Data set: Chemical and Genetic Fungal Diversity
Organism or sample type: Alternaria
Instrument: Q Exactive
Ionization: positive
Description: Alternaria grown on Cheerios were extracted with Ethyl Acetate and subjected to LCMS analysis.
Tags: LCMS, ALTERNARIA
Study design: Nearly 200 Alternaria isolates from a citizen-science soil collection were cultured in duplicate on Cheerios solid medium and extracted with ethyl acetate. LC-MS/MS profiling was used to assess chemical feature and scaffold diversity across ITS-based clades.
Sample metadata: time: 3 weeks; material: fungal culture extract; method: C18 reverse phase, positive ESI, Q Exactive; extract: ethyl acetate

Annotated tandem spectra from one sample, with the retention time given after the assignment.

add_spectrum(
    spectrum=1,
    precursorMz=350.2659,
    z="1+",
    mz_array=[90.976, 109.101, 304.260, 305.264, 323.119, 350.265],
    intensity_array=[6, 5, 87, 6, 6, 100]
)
Composition C19H37NNaO3+; not identified further. This ion alone may not settle the call. Retention 439 s.
Peak assignments: 109.101 C8H13+; 304.260 C18H35NNaO+ loss of CH2O2; 350.265 precursor

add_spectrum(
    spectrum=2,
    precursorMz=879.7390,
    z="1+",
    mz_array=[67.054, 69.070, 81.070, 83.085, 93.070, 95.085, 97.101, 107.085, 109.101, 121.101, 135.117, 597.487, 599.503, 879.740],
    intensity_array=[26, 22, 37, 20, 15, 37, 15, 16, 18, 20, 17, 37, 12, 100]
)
Ion C57H99O6+, likely [M+H]+ of C57H98O6; structure open. Retention 697 s.
Peak assignments: 67.054 C5H7+; 69.070 C5H9+; 81.070 C6H9+; 83.085 C6H11+; 93.070 C7H9+; 95.085 C7H11+; 97.101 C7H13+; 107.085 C8H11+; 109.101 C8H13+; 121.101 C9H13+; 135.117 C10H15+; 597.487 C39H65O4+; 599.503 C39H67O4+; 879.740 precursor

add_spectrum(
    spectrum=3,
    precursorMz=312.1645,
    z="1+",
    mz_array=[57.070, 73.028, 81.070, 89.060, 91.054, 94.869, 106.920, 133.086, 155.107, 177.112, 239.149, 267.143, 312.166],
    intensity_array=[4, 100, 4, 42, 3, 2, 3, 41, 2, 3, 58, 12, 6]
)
Ion C12H26NO8+, likely [M+NH4]+ of C12H22O8; structure open. Retention 676 s.
Peak assignments: 57.070 C4H9+; 73.028 C3H5O2+; 81.070 C6H9+; 89.060 C4H9O2+; 133.086 C6H13O3+; 239.149 C10H23O6+ loss of C2H3NO2; 267.143 C11H23O7+ loss of CH3NO; 312.166 precursor
Structure candidates for C12H22O8 [M+NH4]+, most likely first: O=COCCOCCOCCOCCOCCOC=O (in silico) 16%; O=C(O)CCOCCOCCOCCOCCC(=O)O 5%; not listed 79%

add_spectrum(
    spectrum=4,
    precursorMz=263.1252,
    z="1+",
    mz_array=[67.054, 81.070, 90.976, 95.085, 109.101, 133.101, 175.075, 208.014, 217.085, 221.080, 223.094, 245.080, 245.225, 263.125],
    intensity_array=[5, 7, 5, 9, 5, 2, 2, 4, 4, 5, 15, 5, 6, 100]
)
Composition C13H20NaO4+; not identified further. This ion alone may not settle the call. Retention 256 s.
Peak assignments: 67.054 C5H7+; 81.070 C6H9+; 95.085 C7H11+; 109.101 C8H13+; 133.101 C10H13+; 175.075 C11H11O2+ loss of C2H9NaO2; 223.094 C10H16NaO4+ loss of C3H4; 263.125 precursor

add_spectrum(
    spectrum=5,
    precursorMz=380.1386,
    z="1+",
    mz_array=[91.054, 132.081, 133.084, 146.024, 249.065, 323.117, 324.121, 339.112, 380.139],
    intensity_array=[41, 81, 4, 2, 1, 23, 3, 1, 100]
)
Composition C24H18N3O2+; not identified further. Likely class: Pyrimidodiazepines. Retention 215 s.
Peak assignments: 91.054 C7H7+; 132.081 C9H10N+; 323.117 C22H15N2O+ loss of C2H3NO; 380.139 precursor

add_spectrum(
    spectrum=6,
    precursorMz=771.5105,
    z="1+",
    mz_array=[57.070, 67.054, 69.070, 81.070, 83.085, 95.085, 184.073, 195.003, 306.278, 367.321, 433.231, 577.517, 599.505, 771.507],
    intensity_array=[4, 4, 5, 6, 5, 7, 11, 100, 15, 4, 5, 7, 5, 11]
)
Ion C40H77NaO10P+, likely [M+Na]+ of C40H77O10P; structure open. Likely class: Glycerophospholipids. Retention 540 s.
Peak assignments: 57.070 C4H9+; 69.070 C5H9+; 81.070 C6H9+; 83.085 C6H11+; 95.085 C7H11+; 184.073 C9H12O4+•; 195.003 C3H9NaO6P+; 367.321 C23H43O3+; 433.231 C19H39NaO7P+; 599.505 C39H67O4+; 771.507 precursor

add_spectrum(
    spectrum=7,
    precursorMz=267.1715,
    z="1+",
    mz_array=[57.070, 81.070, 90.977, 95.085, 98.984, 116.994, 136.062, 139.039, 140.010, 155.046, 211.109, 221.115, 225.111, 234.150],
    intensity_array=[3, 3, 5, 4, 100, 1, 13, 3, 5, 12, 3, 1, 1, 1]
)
Ion C12H28O4P+, likely [M+H]+ of C12H27O4P; structure open. Retention 385 s.
Peak assignments: 98.984 H4O4P+; 155.046 C4H12O4P+
Structure candidates for C12H27O4P [M+H]+, most likely first: Tributyl phosphate, CCCCOP(=O)(OCCCC)OCCCC 30%; Triisobutyl phosphate, CC(C)COP(=O)(OCC(C)C)OCC(C)C 5%; not listed 65%
